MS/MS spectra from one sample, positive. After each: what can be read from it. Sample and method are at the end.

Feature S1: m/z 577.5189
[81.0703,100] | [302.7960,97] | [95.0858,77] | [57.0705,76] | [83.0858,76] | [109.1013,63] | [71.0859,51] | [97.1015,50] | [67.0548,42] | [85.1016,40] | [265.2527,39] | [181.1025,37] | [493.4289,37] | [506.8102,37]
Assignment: The ion is C37H69O4+. Confidence 0.92. tR 15.1 min. Energy setting: 30.
Peak formulas, by exact mass: 265.2527 = C18H33O+; 181.1025 = C14H13+; 109.1013 = C8H13+; 97.1015 = C7H13+; 95.0858 = C7H11+; 85.1016 = C6H13+; 83.0858 = C6H11+; 81.0703 = C6H9+; 71.0859 = C5H11+; 67.0548 = C5H7+; 57.0705 = C4H9+

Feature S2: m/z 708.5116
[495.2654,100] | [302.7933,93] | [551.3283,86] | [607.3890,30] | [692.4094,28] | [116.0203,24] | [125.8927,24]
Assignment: Not annotated. tR 15.1 min. Energy setting: 30.

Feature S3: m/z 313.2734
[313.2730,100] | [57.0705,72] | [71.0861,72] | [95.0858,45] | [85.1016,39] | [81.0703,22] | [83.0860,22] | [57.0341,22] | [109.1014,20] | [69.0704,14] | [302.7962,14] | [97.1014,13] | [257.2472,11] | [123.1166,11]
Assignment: [M+H-H2O]+ of MG 16:0, C19H38O4. Confidence 0.91. tR 15.1 min. Energy setting: 30.
Peak formulas, by exact mass: 313.2730 = C19H37O3+ precursor; 257.2472 = C16H33O2+; 123.1166 = C9H15+; 109.1014 = C8H13+; 97.1014 = C7H13+; 95.0858 = C7H11+; 85.1016 = C6H13+; 83.0860 = C6H11+; 81.0703 = C6H9+; 71.0861 = C5H11+; 69.0704 = C5H9+; 57.0705 = C4H9+; 57.0341 = C3H5O+

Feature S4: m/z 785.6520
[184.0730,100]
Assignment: SM 40:2;O2, C45H89N2O6P, [M+H]+; sphingomyelin by its class-specific fragments. Sum composition; the individual chains are not resolved. tR 15.1 min. Energy setting: 30.
Peak formulas, by exact mass: 184.0730 = C5H15NO4P+

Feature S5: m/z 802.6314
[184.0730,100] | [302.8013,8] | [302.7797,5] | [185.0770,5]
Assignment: Level 3: PC 37:1 | C45H88NO8P | [M+H]+. Sum composition; the individual chains are not resolved. tR 15.1 min. Energy setting: 30.
Peak formulas, by exact mass: 184.0730 = C5H15NO4P+

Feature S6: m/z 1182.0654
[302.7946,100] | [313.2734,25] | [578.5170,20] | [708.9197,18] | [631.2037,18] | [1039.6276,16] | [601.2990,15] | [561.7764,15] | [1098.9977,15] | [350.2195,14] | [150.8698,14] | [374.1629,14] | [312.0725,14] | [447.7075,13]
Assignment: Unknown. tR 15.1 min. Energy setting: 30.

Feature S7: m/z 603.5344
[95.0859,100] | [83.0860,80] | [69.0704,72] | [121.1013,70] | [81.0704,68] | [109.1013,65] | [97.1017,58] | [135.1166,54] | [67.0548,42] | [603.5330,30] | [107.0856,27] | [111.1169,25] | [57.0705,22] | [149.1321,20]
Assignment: The ion is C39H71O4+. Confidence 1.00. tR 15.1 min. Energy setting: 30.
Peak formulas, by exact mass: 603.5330 = C39H71O4+ precursor; 149.1321 = C11H17+; 135.1166 = C10H15+; 121.1013 = C9H13+; 111.1169 = C8H15+; 109.1013 = C8H13+; 107.0856 = C8H11+; 97.1017 = C7H13+; 95.0859 = C7H11+; 83.0860 = C6H11+; 81.0704 = C6H9+; 69.0704 = C5H9+; 67.0548 = C5H7+; 57.0705 = C4H9+

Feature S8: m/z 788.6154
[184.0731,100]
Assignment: Ion C44H87NO8P+, likely [M+H]+ of C44H86NO8P; structure open. Class: Glycerophospholipids. Confidence 0.99. tR 15.2 min. Energy setting: 30.
Peak formulas, by exact mass: 184.0731 = C5H15NO4P+

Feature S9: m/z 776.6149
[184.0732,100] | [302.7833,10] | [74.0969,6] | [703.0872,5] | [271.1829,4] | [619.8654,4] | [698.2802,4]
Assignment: Level 3: PC 35:0 | C43H86NO8P | [M+H]+. Sum composition; the individual chains are not resolved. tR 15.2 min. Energy setting: 30.
Peak formulas, by exact mass: 184.0732 = C5H15NO4P+; 74.0969 = C4H12N+

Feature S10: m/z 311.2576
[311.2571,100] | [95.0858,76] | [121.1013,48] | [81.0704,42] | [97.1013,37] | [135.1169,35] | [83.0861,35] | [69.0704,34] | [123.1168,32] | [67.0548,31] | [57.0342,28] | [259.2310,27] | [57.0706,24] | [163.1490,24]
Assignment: The ion is C19H35O3+. Confidence 0.98. tR 15.2 min. Energy setting: 30.
Peak formulas, by exact mass: 311.2571 = C19H35O3+ precursor; 163.1490 = C12H19+; 135.1169 = C10H15+; 123.1168 = C9H15+; 121.1013 = C9H13+; 97.1013 = C7H13+; 95.0858 = C7H11+; 83.0861 = C6H11+; 81.0704 = C6H9+; 69.0704 = C5H9+; 67.0548 = C5H7+; 57.0706 = C4H9+; 57.0342 = C3H5O+

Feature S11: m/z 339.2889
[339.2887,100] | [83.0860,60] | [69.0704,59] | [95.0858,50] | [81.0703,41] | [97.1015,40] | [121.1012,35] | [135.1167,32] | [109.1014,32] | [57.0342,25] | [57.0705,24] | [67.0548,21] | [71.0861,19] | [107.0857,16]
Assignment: The ion is C21H39O3+. Class: Glycerolipids. Possibly formed in the source. Confidence 1.00. tR 15.2 min. Energy setting: 30.
Peak formulas, by exact mass: 339.2887 = C21H39O3+ precursor; 135.1167 = C10H15+; 121.1012 = C9H13+; 109.1014 = C8H13+; 107.0857 = C8H11+; 97.1015 = C7H13+; 95.0858 = C7H11+; 83.0860 = C6H11+; 81.0703 = C6H9+; 71.0861 = C5H11+; 69.0704 = C5H9+; 67.0548 = C5H7+; 57.0705 = C4H9+; 57.0342 = C3H5O+

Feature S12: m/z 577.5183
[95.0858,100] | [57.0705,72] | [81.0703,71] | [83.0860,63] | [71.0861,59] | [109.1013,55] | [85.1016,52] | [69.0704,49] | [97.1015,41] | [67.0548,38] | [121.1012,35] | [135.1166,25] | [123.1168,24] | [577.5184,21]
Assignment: The ion is C37H69O4+. Confidence 1.00. tR 15.2 min. Energy setting: 30.
Peak formulas, by exact mass: 577.5184 = C37H69O4+ precursor; 135.1166 = C10H15+; 123.1168 = C9H15+; 121.1012 = C9H13+; 109.1013 = C8H13+; 97.1015 = C7H13+; 95.0858 = C7H11+; 85.1016 = C6H13+; 83.0860 = C6H11+; 81.0703 = C6H9+; 71.0861 = C5H11+; 69.0704 = C5H9+; 67.0548 = C5H7+; 57.0705 = C4H9+

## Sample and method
MS platform: Thermo Q Exactive HF-X Orbitrap
Run type: pooled QC
Method: data-dependent MS2, positive mode
Sample: chromatography: Reversed phase; Thermo Accucore C30 (150 x 2.1mm,2.6um); material: Hep3B Cells
Title: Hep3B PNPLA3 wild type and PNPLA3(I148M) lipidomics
